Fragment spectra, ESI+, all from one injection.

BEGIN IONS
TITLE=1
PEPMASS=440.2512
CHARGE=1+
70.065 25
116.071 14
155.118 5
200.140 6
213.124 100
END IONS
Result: Ion C20H34N5O6+, likely [M+H]+ of C20H33N5O6; structure open. It comes off at 311 s.
Peak assignments: 70.065 C4H8N+; 116.071 C5H10NO2+; 155.118 C8H15N2O+; 200.140 C9H18N3O2+; 213.124 C10H17N2O3+

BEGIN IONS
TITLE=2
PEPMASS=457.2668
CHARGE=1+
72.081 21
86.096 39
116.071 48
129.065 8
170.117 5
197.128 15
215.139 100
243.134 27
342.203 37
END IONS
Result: Ion C21H37N4O7+, likely [M+H]+ of C21H36N4O7; structure open. It comes off at 342 s.
Peak assignments: 72.081 C4H10N+; 86.096 C5H12N+; 116.071 C5H10NO2+; 129.065 C5H9N2O2+; 170.117 C9H16NO2+; 197.128 C10H17N2O2+; 215.139 C10H19N2O3+; 243.134 C11H19N2O4+; 342.203 C16H28N3O5+
Ranked candidates for C21H36N4O7 [M+H]+: 0.08 CCC(C)C(NC(=O)C(N)CCC(=O)O)C(=O)NC(C(=O)N1CCCC1C(=O)O)C(C)C (in silico); 0.06 CC(C)CC(NC(=O)C(N)CCC(=O)O)C(=O)NC(C(=O)N1CCCC1C(=O)O)C(C)C (in silico); 0.86 something else

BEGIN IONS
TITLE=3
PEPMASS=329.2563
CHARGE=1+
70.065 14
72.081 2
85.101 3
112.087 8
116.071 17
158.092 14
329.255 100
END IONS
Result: Tentative composition C16H33N4O3+. It comes off at 522 s.
Peak assignments: 70.065 C4H8N+; 72.081 C4H10N+; 85.101 C6H13+; 112.087 C5H10N3+; 116.071 C5H10NO2+; 158.092 C6H12N3O2+; 329.255 C16H33N4O3+ (precursor)

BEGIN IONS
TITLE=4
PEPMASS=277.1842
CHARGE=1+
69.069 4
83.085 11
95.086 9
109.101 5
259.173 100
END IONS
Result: Ion C14H29O3S+, likely [M+H]+ of C14H28O3S; structure open. It comes off at 543 s.
Peak assignments: 69.069 C5H9+; 83.085 C6H11+; 95.086 C7H11+; 109.101 C8H13+; 259.173 C14H27O2S+ loss of H2O
Ranked candidates for C14H28O3S [M+H]+: 0.14 2-dodecylsulfinylacetic acid, CCCCCCCCCCCCS(=O)CC(=O)O; 0.03 2-(2-hydroxydodecylsulfanyl)acetic acid, CCCCCCCCCCC(O)CSCC(=O)O; 0.83 something else

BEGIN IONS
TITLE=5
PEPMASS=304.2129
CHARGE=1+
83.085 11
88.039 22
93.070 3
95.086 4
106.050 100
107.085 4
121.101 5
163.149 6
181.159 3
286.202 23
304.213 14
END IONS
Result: Ion C15H30NO5+, likely [M+H]+ of C15H29NO5; structure open. It comes off at 578 s.
Peak assignments: 83.085 C6H11+; 88.039 C3H6NO2+; 95.086 C7H11+; 106.050 C3H8NO3+; 107.085 C8H11+; 121.101 C9H13+; 163.149 C12H19+; 286.202 C15H28NO4+ loss of H2O; 304.213 C15H30NO5+ (precursor)

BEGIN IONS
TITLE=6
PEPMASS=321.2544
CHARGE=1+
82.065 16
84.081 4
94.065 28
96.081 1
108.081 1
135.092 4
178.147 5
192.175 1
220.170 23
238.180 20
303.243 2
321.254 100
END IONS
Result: Tentative composition C19H33N2O2+. It comes off at 599 s.
Peak assignments: 82.065 C5H8N+; 84.081 C5H10N+; 94.065 C6H8N+; 96.081 C6H10N+; 135.092 C8H11N2+; 178.147 C11H18N2+•; 192.175 C13H22N+; 220.170 C14H22NO+; 238.180 C14H24NO2+ loss of C5H9N; 303.243 C19H31N2O+ loss of H2O; 321.254 C19H33N2O2+ (precursor)

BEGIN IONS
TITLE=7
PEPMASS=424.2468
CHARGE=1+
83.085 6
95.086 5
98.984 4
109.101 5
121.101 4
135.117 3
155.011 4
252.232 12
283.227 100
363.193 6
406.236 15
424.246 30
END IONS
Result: [M+H]+ of LPE 14:1, C19H38NO7P (rule-based lipid annotation). The chain is known only by its carbons and double bonds. It comes off at 640 s.
Peak assignments: 83.085 C6H11+; 95.086 C7H11+; 98.984 H4O4P+; 109.101 C8H13+; 121.101 C9H13+; 155.011 C3H8O5P+; 252.232 C16H30NO+; 283.227 C17H31O3+; 363.193 C17H32O6P+ loss of C2H7NO; 406.236 C19H37NO6P+ loss of H2O; 424.246 C19H39NO7P+ (precursor)

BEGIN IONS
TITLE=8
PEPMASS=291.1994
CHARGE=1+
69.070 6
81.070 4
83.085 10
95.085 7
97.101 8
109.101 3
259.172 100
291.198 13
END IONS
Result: Formula C15H30O3S ([M+H]+), rings plus double bonds: 1. No structure assigned. It comes off at 669 s.
Peak assignments: 69.070 C5H9+; 83.085 C6H11+; 95.085 C7H11+; 97.101 C7H13+; 259.172 C14H27O2S+ loss of CH4O; 291.198 C15H31O3S+ (precursor)

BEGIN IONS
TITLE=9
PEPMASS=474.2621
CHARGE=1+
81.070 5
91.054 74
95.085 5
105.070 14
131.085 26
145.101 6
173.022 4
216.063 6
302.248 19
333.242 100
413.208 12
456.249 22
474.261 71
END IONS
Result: Level 3: LPE 18:4 | C23H40NO7P | [M+H]+. Double-bond position and branching are not determined. It comes off at 687 s.
Peak assignments: 81.070 C6H9+; 91.054 C7H7+; 95.085 C7H11+; 105.070 C8H9+; 131.085 C10H11+; 145.101 C11H13+; 216.063 C5H15NO6P+; 302.248 C20H32NO+; 333.242 C21H33O3+; 413.208 C21H34O6P+ loss of C2H7NO; 456.249 C23H39NO6P+ loss of H2O; 474.261 C23H41NO7P+ (precursor)

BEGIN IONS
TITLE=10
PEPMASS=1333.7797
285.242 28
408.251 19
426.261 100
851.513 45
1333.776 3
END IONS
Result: Not annotated. It comes off at 687 s.

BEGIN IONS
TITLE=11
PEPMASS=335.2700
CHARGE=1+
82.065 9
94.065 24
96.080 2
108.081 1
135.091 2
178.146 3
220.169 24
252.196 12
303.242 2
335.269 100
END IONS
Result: Tentative composition C20H35N2O2+. It comes off at 691 s.
Peak assignments: 82.065 C5H8N+; 94.065 C6H8N+; 96.080 C6H10N+; 108.081 C7H10N+; 135.091 C8H11N2+; 178.146 C11H18N2+•; 220.169 C14H22NO+; 252.196 C15H26NO2+ loss of C5H9N; 303.242 C19H31N2O+ loss of CH4O; 335.269 C20H35N2O2+ (precursor)

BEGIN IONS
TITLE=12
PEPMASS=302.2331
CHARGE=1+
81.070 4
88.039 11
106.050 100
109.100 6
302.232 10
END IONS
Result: Ion C16H32NO4+, likely [M+H]+ of C16H31NO4; structure open. Class: Carboxylic acids and derivatives. It comes off at 693 s.
Peak assignments: 88.039 C3H6NO2+; 106.050 C3H8NO3+; 109.100 C8H13+; 302.232 C16H32NO4+ (precursor)

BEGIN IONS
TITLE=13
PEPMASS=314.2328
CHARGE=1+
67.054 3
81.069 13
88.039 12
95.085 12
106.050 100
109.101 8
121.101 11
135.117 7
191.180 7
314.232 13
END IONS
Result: The ion is C17H32NO4+. Class: Carboxylic acids and derivatives. It comes off at 701 s.
Peak assignments: 81.069 C6H9+; 88.039 C3H6NO2+; 95.085 C7H11+; 106.050 C3H8NO3+; 109.101 C8H13+; 121.101 C9H13+; 135.117 C10H15+; 191.180 C14H23+; 314.232 C17H32NO4+ (precursor)

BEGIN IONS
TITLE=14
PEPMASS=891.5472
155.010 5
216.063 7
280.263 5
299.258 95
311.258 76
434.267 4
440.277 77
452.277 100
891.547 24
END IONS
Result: Unassigned. It comes off at 709 s.

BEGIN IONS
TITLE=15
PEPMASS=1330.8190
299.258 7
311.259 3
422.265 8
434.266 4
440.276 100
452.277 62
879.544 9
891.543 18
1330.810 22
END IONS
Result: Unassigned. It comes off at 718 s.

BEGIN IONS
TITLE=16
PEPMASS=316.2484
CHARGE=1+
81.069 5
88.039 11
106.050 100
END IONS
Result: The ion is C17H34NO4+. It comes off at 744 s.
Peak assignments: 81.069 C6H9+; 88.039 C3H6NO2+; 106.050 C3H8NO3+

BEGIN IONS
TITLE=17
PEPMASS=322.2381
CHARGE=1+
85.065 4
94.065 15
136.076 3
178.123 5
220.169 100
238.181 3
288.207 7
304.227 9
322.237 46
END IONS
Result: The ion is C19H32NO3+. It comes off at 762 s.
Peak assignments: 85.065 C5H9O+; 94.065 C6H8N+; 178.123 C11H16NO+; 220.169 C14H22NO+; 304.227 C19H30NO2+ loss of H2O; 322.237 C19H32NO3+ (precursor)

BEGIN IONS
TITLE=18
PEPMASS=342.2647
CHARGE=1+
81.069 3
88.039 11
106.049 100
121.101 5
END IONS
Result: The ion is C19H36NO4+. It comes off at 783 s.
Peak assignments: 88.039 C3H6NO2+; 106.049 C3H8NO3+; 121.101 C9H13+

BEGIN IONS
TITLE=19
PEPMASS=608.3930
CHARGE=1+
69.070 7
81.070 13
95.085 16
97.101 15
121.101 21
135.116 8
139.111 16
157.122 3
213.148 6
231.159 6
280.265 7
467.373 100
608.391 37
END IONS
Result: The ion is C30H59NO9P+. It comes off at 785 s.
Peak assignments: 69.070 C5H9+; 81.070 C6H9+; 95.085 C7H11+; 97.101 C7H13+; 121.101 C9H13+; 135.116 C10H15+; 139.111 C9H15O+; 213.148 C12H21O3+; 231.159 C12H23O4+; 467.373 C28H51O5+; 608.391 C30H59NO9P+ (precursor)

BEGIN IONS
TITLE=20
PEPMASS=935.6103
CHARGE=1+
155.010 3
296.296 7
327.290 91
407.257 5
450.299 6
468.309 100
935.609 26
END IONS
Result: The ion is C44H93N2O14P2+. It comes off at 789 s.
Peak assignments: 327.290 C20H39O3+; 935.609 C44H93N2O14P2+ (precursor)

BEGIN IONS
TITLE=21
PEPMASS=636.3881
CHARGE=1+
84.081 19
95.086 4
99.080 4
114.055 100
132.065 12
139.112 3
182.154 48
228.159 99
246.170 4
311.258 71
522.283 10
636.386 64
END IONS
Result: Ion C31H59NO10P+, likely [M+H]+ of C31H58NO10P; structure open. Class: Glycerophospholipids. It comes off at 793 s.
Peak assignments: 84.081 C5H10N+; 95.086 C7H11+; 99.080 C6H11O+; 114.055 C5H8NO2+; 132.065 C5H10NO3+; 182.154 C11H20NO+; 228.159 C12H22NO3+; 246.170 C12H24NO4+; 311.258 C19H35O3+; 522.283 C24H45NO9P+; 636.386 C31H59NO10P+ (precursor)
Ranked candidates for C31H58NO10P [M+H]+: 0.45 CCCCCCC=CCCCCCCCC(=O)OCC(O)COP(=O)(O)OCC(NC(=O)CCCCCCCC)C(=O)O; 0.55 something else

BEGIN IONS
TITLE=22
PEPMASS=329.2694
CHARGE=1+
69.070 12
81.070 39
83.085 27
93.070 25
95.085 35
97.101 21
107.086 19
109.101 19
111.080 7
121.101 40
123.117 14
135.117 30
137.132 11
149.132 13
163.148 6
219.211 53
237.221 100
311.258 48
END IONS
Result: Ion C19H37O4+, likely [M+H]+ of C19H36O4; structure open. It comes off at 867 s.
Peak assignments: 69.070 C5H9+; 81.070 C6H9+; 83.085 C6H11+; 93.070 C7H9+; 95.085 C7H11+; 97.101 C7H13+; 107.086 C8H11+; 109.101 C8H13+; 111.080 C7H11O+; 121.101 C9H13+; 123.117 C9H15+; 135.117 C10H15+; 137.132 C10H17+; 149.132 C11H17+; 163.148 C12H19+; 219.211 C16H27+; 237.221 C16H29O+ loss of C3H8O3; 311.258 C19H35O3+ loss of H2O

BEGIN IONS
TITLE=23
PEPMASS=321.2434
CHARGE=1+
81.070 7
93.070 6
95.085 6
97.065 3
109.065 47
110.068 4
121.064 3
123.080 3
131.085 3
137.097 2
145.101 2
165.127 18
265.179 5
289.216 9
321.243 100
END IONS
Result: The ion is C20H33O3+. It comes off at 871 s.
Peak assignments: 81.070 C6H9+; 93.070 C7H9+; 95.085 C7H11+; 97.065 C6H9O+; 109.065 C7H9O+; 121.064 C8H9O+; 123.080 C8H11O+; 131.085 C10H11+; 145.101 C11H13+; 165.127 C11H17O+; 265.179 C16H25O3+ loss of C4H8; 289.216 C19H29O2+ loss of CH4O; 321.243 C20H33O3+ (precursor)

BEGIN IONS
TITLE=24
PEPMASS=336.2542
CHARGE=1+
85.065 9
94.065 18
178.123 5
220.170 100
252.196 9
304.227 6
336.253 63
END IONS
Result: Ion C20H34NO3+, likely [M+H]+ of C20H33NO3; structure open. It comes off at 874 s.
Peak assignments: 85.065 C5H9O+; 94.065 C6H8N+; 178.123 C11H16NO+; 220.170 C14H22NO+; 252.196 C15H26NO2+ loss of C5H8O; 304.227 C19H30NO2+ loss of CH4O; 336.253 C20H34NO3+ (precursor)

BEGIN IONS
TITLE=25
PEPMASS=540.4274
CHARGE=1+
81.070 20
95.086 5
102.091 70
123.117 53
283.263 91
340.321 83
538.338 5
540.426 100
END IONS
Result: The ion is C31H58NO6+. It comes off at 910 s.
Peak assignments: 81.070 C6H9+; 95.086 C7H11+; 102.091 C5H12NO+; 123.117 C9H15+; 283.263 C18H35O2+; 340.321 C21H42NO2+; 540.426 C31H58NO6+ (precursor)

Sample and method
Source: Vibrio
Acquired on: impact II
Preparation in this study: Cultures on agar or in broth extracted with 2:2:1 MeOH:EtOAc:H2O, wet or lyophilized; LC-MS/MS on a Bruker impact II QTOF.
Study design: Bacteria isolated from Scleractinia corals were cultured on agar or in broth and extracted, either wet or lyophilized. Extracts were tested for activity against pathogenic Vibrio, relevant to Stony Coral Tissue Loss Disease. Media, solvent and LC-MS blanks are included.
Medium: agar
Extract: Lyophilized
Strain: Ofav3-11
Study: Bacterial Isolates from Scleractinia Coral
